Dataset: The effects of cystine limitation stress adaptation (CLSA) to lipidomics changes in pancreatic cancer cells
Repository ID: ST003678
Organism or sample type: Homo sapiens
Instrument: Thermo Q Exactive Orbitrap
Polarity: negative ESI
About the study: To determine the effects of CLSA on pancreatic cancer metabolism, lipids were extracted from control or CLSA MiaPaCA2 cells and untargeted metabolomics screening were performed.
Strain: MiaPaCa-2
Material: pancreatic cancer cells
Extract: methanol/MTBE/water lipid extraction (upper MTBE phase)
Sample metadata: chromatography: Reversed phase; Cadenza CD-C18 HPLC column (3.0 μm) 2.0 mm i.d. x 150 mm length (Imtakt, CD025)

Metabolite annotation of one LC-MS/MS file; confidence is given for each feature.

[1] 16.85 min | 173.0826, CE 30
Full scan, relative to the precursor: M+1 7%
strong (>30%): 173.083 [C8H13O4- precursor] 155.036 129.057 [C6H9O3- (loss of C2H4O)] 111.083 [C7H11O- (loss of CH2O3)]
medium (5-30%): 129.093 [C7H13O2- (loss of CO2)] 111.046 [C6H7O2- (loss of C2H6O2)] 87.009 [C3H3O3- (loss of C5H10O)] 85.030 [C4H5O2- (loss of C4H8O2)] 59.014 [C2H3O2- (loss of C6H10O2)] 57.034 [C3H5O- (loss of C5H8O3)]
Annotation?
Ion formula C8H13O4-; adduct and structure open.

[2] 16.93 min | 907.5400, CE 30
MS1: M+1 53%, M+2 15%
strong (>30%): 327.233 [C22H31O2-] 281.249 [C18H33O2-] 241.012 [C6H10O8P-] 152.997 [C3H6O5P-]
medium (5-30%): 579.296 [C27H48O11P-] 417.242 [C21H38O6P-] 305.249 [C20H33O2-] 283.243 [C21H31-] 223.002 [C6H8O7P-] 78.959 [O3P-]
What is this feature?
Level 3: PI 18:1_22:6 | C49H81O13P | [M-H]-.

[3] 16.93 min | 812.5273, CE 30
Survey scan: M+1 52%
strong (>30%): 329.249 [C22H33O2-] 303.233 [C20H31O2-]
medium (5-30%): 259.243 [C19H31-] 196.039 [C5H11NO5P-] 140.013 [C2H7NO4P-]
weak (<5%): 304.236 277.217 267.233 70.900 59.014
Best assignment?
Level 3: PE 20:4_22:5 | C47H76NO8P | [M-H]-. Double-bond positions are not determined.

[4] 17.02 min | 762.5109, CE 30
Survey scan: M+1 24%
strong (>30%): 329.249 [C22H33O2-] 253.218 [C16H29O2-]
medium (5-30%): 196.038 [C5H11NO5P-] 140.013 [C2H7NO4P-]
weak (<5%): 476.934 285.260 [C21H33-] 279.233 [C18H31O2-] 277.218 241.218 227.934
What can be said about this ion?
Lipid: PE 16:1_22:5 (C43H74NO8P, [M-H]-).

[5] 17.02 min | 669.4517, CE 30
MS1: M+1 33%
strong (>30%): 279.233 [C18H31O2-] 253.218 [C16H29O2-] 152.997 [C3H6O5P-] 78.959 [O3P-]
medium (5-30%): 541.964 432.395 392.466 334.775 271.955 156.995
What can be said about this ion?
[M-H]- of PA 16:1_18:2, C37H67O8P (rule-based lipid annotation). Double-bond positions are not determined.

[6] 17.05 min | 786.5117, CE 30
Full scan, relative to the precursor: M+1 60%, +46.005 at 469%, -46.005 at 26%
strong (>30%): 303.233 [C20H31O2-] 283.243 [C21H31-] 279.233 [C18H31O2-]
medium (5-30%): 327.233 [C22H31O2-] 267.232 [C17H31O2-] 251.203 [C16H27O2-] 216.088 [C9H14NO5-] 196.039 [C5H11NO5P-] 140.013 [C2H7NO4P-] 59.014 [C2H3O2-]
Which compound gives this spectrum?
Fragments are those of a phosphatidylethanolamine. Mass fits PE 40:8, C45H74NO8P, as [M-H]-.

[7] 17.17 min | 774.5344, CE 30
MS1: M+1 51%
strong (>30%): 279.233 [C18H31O2-] 253.218 [C16H29O2-]
medium (5-30%): 227.202 [C14H27O2-]
weak (<5%): 478.295 255.233 [C16H31O2-] 254.221 251.202 224.070 168.044 [C4H11NO4P-]
Identity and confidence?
Lipid PC 32:2 (C40H76NO8P, [M+HCOO]-); chains and positions are not fixed.

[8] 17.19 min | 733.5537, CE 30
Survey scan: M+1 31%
strong (>30%): 673.535 168.044 [C4H11NO4P-] 78.959 [O3P-]
medium (5-30%): 390.821 357.091 259.027 159.056 [C9H7N2O-] 152.148 115.856 86.007
Best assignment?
Fragments are those of a sphingomyelin. Mass fits SM 33:1;O2, C38H77N2O6P, as [M+HCOO]-.

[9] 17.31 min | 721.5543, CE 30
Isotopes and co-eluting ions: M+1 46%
strong (>30%): 661.531 [C36H74N2O6P- (loss of C2H4O2)] 168.044 [C4H11NO4P-] 78.959 [O3P-]
weak (<5%): 662.293 635.433 480.803 342.056 296.124 227.202 [C14H27O2-] 169.152
Identity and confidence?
Level 3: SM 32:0;O2 | C37H77N2O6P | [M+HCOO]-. Sum composition; the individual chains are not resolved.

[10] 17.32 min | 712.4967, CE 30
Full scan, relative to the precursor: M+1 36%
strong (>30%): 279.233 [C18H31O2-] 253.218 [C16H29O2-]
medium (5-30%): 140.013 [C2H7NO4P-]
weak (<5%): 663.455 650.322 532.914 269.803 256.090 134.012 61.988
Best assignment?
[M-H]- of PE 16:1_18:2, C39H72NO8P (rule-based lipid annotation).

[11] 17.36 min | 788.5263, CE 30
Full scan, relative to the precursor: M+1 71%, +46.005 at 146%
strong (>30%): 329.249 [C22H33O2-] 279.233 [C18H31O2-]
medium (5-30%): 285.259 [C21H33-] 140.013
weak (<5%): 331.265 330.252 241.218 196.039 [C5H11NO5P-]
Identity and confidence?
Level 3: PE 18:2_22:5 | C45H76NO8P | [M-H]-.

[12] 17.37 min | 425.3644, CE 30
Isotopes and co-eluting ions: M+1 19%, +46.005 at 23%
strong (>30%): 83.051 [C5H7O-]
medium (5-30%): 81.035 [C5H5O-]
weak (<5%): 425.364 [C26H49O4- precursor] 255.233 145.051 127.041 [C6H7O3-] 74.025
Best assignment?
Likely formula C26H50O4 ([M-H]-, ion C26H49O4-). Likely class: Fatty Acyls.
Ranked candidates for C26H50O4 [M-H]-: 6-(2-octyldodecoxy)-6-oxohexanoic acid, CCCCCCCCCCC(CCCCCCCC)COC(=O)CCCCC(=O)O, p=0.07; 6-icosan-9-yloxy-6-oxohexanoic acid, CCCCCCCCCCCC(CCCCCCCC)OC(=O)CCCCC(=O)O, p=0.04; 6-icosoxy-6-oxohexanoic acid, CCCCCCCCCCCCCCCCCCCCOC(=O)CCCCC(=O)O, p=0.03; other, p=0.86

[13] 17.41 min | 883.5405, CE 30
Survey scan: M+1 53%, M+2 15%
strong (>30%): 303.233 [C20H31O2-] 281.249 [C18H33O2-] 241.012 [C6H10O8P-] 152.997 [C3H6O5P-]
medium (5-30%): 883.540 [C47H80O13P- precursor] 579.295 [C27H48O11P-] 417.242 [C21H38O6P-] 297.038 [C9H14O9P-] 223.002 [C6H8O7P-] 78.959 [O3P-]
Best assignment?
Likely formula C47H81O13P ([M-H]-, ion C47H80O13P-). Likely class: Glycerophospholipids.

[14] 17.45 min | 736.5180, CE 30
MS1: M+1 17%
strong (>30%): 241.218 [C15H29O2-] 227.202 [C14H27O2-]
medium (5-30%): 303.233 [C20H31O2-] 253.217 [C16H29O2-]
weak (<5%): 255.233 [C16H31O2-] 168.044
What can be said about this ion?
Likely formula C37H74NO8P ([M+HCOO]-, ion C38H75NO10P-).

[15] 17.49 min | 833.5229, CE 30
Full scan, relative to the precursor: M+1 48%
strong (>30%): 281.249 [C18H33O2-] 253.218 [C16H29O2-] 241.012 [C6H10O8P-]
medium (5-30%): 833.523 [C43H78O13P- precursor] 579.295 [C27H48O11P-] 417.242 [C21H38O6P-] 297.038 [C9H14O9P-] 223.002 [C6H8O7P-] 152.997 [C3H6O5P-] 78.959 [O3P-]
What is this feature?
Fragments are those of a phosphatidylinositol. Mass fits PI 16:1_18:1, C43H79O13P, as [M-H]-.

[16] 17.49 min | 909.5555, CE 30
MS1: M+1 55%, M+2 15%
strong (>30%): 329.249 [C22H33O2-] 281.249 [C18H33O2-] 241.012 [C6H10O8P-] 152.997 [C3H6O5P-]
medium (5-30%): 909.555 [C49H82O13P- precursor] 579.295 [C27H48O11P-] 417.242 [C21H38O6P-] 297.038 [C9H14O9P-] 223.002 [C6H8O7P-] 78.959 [O3P-]
What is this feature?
PI 18:1_22:5, C49H83O13P, [M-H]-; phosphatidylinositol by its class-specific fragments.

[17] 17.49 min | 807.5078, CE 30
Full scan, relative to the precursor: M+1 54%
strong (>30%): 255.233 [C16H31O2-] 253.218 [C16H29O2-] 241.012 [C6H10O8P-] 152.997 [C3H6O5P-]
medium (5-30%): 807.508 [C41H76O13P- precursor] 391.226 [C19H36O6P-] 297.038 [C9H14O9P-] 281.249 [C18H33O2-] 223.002 [C6H8O7P-] 78.959 [O3P-]
Annotation?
phosphatidylinositol; PI 16:0_16:1; C41H77O13P; [M-H]-.

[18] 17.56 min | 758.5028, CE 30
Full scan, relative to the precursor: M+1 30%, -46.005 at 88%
strong (>30%): 281.249 [C18H33O2-] 253.218 [C16H29O2-] 152.997 [C3H6O5P-]
medium (5-30%): 435.251 [C21H40O7P-] 417.242 [C21H38O6P-] 389.210 [C19H34O6P-] 78.959 [O3P-]
weak (<5%): 227.760 96.971
What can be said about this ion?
Ion formula C40H73NO10P-; adduct and structure open. Likely class: Glycerophospholipids.

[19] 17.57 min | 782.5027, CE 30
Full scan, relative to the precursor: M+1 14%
strong (>30%): 255.233 [C16H31O2-] 152.997 [C3H6O5P-]
medium (5-30%): 409.236 [C19H38O7P-] 391.225 [C19H36O6P-] 303.233 [C20H31O2-] 78.959 [O3P-]
weak (<5%): 476.475 256.237 115.922 96.971
Annotation?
Likely formula C42H74NO10P ([M-H]-, ion C42H73NO10P-). Likely class: Glycerophospholipids.

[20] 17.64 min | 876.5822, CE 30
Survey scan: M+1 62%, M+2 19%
strong (>30%): 281.249 [C18H33O2-]
medium (5-30%): 327.233 [C22H31O2-] 283.243 [C21H31-]
weak (<5%): 282.253 224.070 168.044 [C4H11NO4P-]
Best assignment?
Likely formula C48H82NO8P ([M+HCOO]-, ion C49H83NO10P-).

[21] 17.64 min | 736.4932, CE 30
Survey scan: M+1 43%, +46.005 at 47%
strong (>30%): 301.218 [C20H29O2-] 255.233 [C16H31O2-] 241.218 [C15H29O2-] 227.202 [C14H27O2-]
medium (5-30%): 303.233 [C20H31O2-] 257.228 [C19H29-] 196.038 [C5H11NO5P-] 168.044 [C4H11NO4P-] 140.013 [C2H7NO4P-] 78.959 [O3P-]
What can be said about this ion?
[M-H]- of PE 16:0_20:5, C41H72NO8P (rule-based lipid annotation).

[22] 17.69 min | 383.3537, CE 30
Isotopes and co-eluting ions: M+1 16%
strong (>30%): 383.354 [C24H47O3- precursor]
medium (5-30%): 337.348 [C23H45O- (loss of CH2O2)]
weak (<5%): 363.051 238.993 207.095 101.027 90.868 69.940 69.938 53.987
What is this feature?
Ion formula C24H47O3-; adduct and structure open.

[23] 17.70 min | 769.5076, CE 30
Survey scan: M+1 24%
strong (>30%): 303.233 [C20H31O2-] 255.233 [C16H31O2-]
medium (5-30%): 259.243 [C19H31-] 152.997 [C3H6O5P-]
weak (<5%): 703.248 483.273 381.150 171.007 99.924 78.959 [O3P-]
What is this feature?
Likely formula C42H75O10P ([M-H]-, ion C42H74O10P-).

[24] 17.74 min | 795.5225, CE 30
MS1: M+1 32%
strong (>30%): 329.249 [C22H33O2-] 303.233 [C20H31O2-] 281.249 [C18H33O2-] 255.233 [C16H31O2-]
medium (5-30%): 716.594 466.337 453.254 259.243 [C19H31-] 152.997 [C3H6O5P-] 59.025
What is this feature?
Fragments are those of a phosphatidylglycerol (or its isomer BMP). Mass fits PG 38:5, C44H77O10P, as [M-H]-.

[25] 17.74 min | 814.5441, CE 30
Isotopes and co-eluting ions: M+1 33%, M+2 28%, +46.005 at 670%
strong (>30%): 329.249 [C22H33O2-] 305.249 [C20H33O2-] 279.233 [C18H31O2-] 267.233 [C17H31O2-] 253.217 [C16H29O2-]
medium (5-30%): 293.249 [C19H33O2-]
weak (<5%): 760.436 667.179 453.177 302.205
Best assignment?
phosphatidylethanolamine; PE 20:3_22:5; C47H78NO8P; [M-H]-.

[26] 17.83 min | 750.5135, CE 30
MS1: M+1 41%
strong (>30%): 303.233 [C20H31O2-] 267.233 [C17H31O2-]
medium (5-30%): 259.243 [C19H31-] 140.013 [C2H7NO4P-]
weak (<5%): 464.278 315.384 304.236 241.218 196.039 [C5H11NO5P-] 78.959
Identity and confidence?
Likely formula C42H74NO8P ([M-H]-, ion C42H73NO8P-). Likely class: Glycerophospholipids.

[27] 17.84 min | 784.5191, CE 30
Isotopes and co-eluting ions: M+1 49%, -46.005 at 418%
strong (>30%): 281.249 [C18H33O2-] 279.233 [C18H31O2-] 152.997 [C3H6O5P-] 78.959 [O3P-]
medium (5-30%): 435.252 [C21H40O7P-] 417.243 307.265 [C20H35O2-] 253.217 [C16H29O2-]
weak (<5%): 608.633 353.772
Best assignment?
Ion formula C42H75NO10P-; adduct and structure open. Likely class: Glycerophospholipids.

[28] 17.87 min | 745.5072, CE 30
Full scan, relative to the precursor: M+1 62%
strong (>30%): 281.249 [C18H33O2-] 253.218 [C16H29O2-]
medium (5-30%): 152.997 [C3H6O5P-]
weak (<5%): 673.453 542.574 518.067 484.864 207.773 171.007 65.919
What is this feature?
Lipid: PG 16:1_18:1 (C40H75O10P, [M-H]-). Double-bond positions are not determined.

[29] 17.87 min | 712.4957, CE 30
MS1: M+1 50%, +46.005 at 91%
strong (>30%): 281.249 [C18H33O2-] 279.233 [C18H31O2-] 255.233 [C16H31O2-] 253.218 [C16H29O2-]
medium (5-30%): 609.640 327.244 305.250 [C20H33O2-] 277.217 [C18H29O2-] 251.202 [C16H27O2-]
weak (<5%): 543.604
What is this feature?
phosphatidylethanolamine; PE 34:3; C39H72NO8P; [M-H]-.

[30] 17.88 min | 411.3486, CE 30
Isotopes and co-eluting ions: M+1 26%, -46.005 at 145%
strong (>30%): 411.349 [C25H47O4- precursor] 365.344 [C24H45O2- (loss of CH2O2)]
medium (5-30%): 319.957 247.018 205.159 [C14H21O-] 116.879 92.060 51.914
What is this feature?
Ion formula C25H47O4-; adduct and structure open.

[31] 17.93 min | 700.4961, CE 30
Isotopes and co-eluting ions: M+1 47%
strong (>30%): 267.233 [C17H31O2-] 253.218 [C16H29O2-]
weak (<5%): 140.013
What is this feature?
[M-H]- of PE 16:1_17:1, C38H72NO8P (rule-based lipid annotation).

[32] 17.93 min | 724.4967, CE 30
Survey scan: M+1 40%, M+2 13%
strong (>30%): 303.233 [C20H31O2-] 241.218 [C15H29O2-]
medium (5-30%): 259.243 [C19H31-] 70.045
weak (<5%): 603.334 575.825 542.529 445.737 196.039 [C5H11NO5P-] 129.088
Best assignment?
PE 15:0_20:4, C40H72NO8P, [M-H]-; phosphatidylethanolamine by its class-specific fragments.

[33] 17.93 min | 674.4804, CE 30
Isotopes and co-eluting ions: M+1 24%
strong (>30%): 267.233 [C17H31O2-] 253.218 [C16H29O2-] 241.218 [C15H29O2-] 227.202 [C14H27O2-]
medium (5-30%): 640.046 382.431 196.177 72.946 54.066
weak (<5%): 210.219
Identity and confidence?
Likely formula C36H70NO8P ([M-H]-, ion C36H69NO8P-).

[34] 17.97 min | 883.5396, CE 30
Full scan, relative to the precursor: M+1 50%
strong (>30%): 303.233 [C20H31O2-] 281.249 [C18H33O2-] 241.012 [C6H10O8P-]
medium (5-30%): 883.539 [C47H80O13P- precursor] 579.295 [C27H48O11P-] 417.243 297.038 [C9H14O9P-] 223.002 [C6H8O7P-] 152.997 [C3H6O5P-] 78.959 [O3P-]
What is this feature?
Level 3: PI 18:1_20:4 | C47H81O13P | [M-H]-.

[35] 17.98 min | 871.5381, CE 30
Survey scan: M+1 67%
strong (>30%): 303.233 [C20H31O2-] 291.234 [C19H31O2-] 281.249 [C18H33O2-] 269.249 [C17H33O2-] 241.012 [C6H10O8P-] 152.997 [C3H6O5P-]
medium (5-30%): 417.241 [C21H38O6P-] 405.243 223.002 [C6H8O7P-] 78.959 [O3P-]
What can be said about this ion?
[M-H]- of PI 37:4, C46H81O13P (rule-based lipid annotation).

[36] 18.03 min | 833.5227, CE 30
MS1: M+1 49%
strong (>30%): 281.249 [C18H33O2-] 279.233 [C18H31O2-] 255.233 [C16H31O2-] 241.012 [C6H10O8P-] 152.997 [C3H6O5P-]
medium (5-30%): 833.524 [C43H78O13P- precursor] 415.226 [C21H36O6P-] 253.217 [C16H29O2-] 223.002 [C6H8O7P-] 78.959 [O3P-]
What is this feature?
Level 3: PI 16:0_18:2 | C43H79O13P | [M-H]-.

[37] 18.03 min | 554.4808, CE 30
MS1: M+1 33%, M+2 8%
strong (>30%): 508.474 [C32H62NO3- (loss of CH2O2)] 280.265 [C18H34NO-] 252.234 [C16H30NO-]
medium (5-30%): 478.463 [C31H60NO2- (loss of C2H4O3)] 296.259 [C18H34NO2-] 264.012 237.223 [C16H29O-] 235.207 [C16H27O-] 226.218 [C14H28NO-] 209.192 [C14H25O-]
Annotation?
Ion formula C33H64NO5-; adduct and structure open. Likely class: Sphingolipids.

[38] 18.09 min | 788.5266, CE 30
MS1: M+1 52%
strong (>30%): 281.249 [C18H33O2-]
medium (5-30%): 327.233 [C22H31O2-] 283.243 [C21H31-] 279.233 [C18H31O2-] 265.217 [C17H29O2-] 140.013 [C2H7NO4P-]
weak (<5%): 282.252 253.217 241.218 [C15H29O2-] 196.039 [C5H11NO5P-]
Identity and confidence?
Lipid: PE 18:1_22:6 (C45H76NO8P, [M-H]-). Chain lengths come from the fragments; sn-positions and double-bond positions are open.
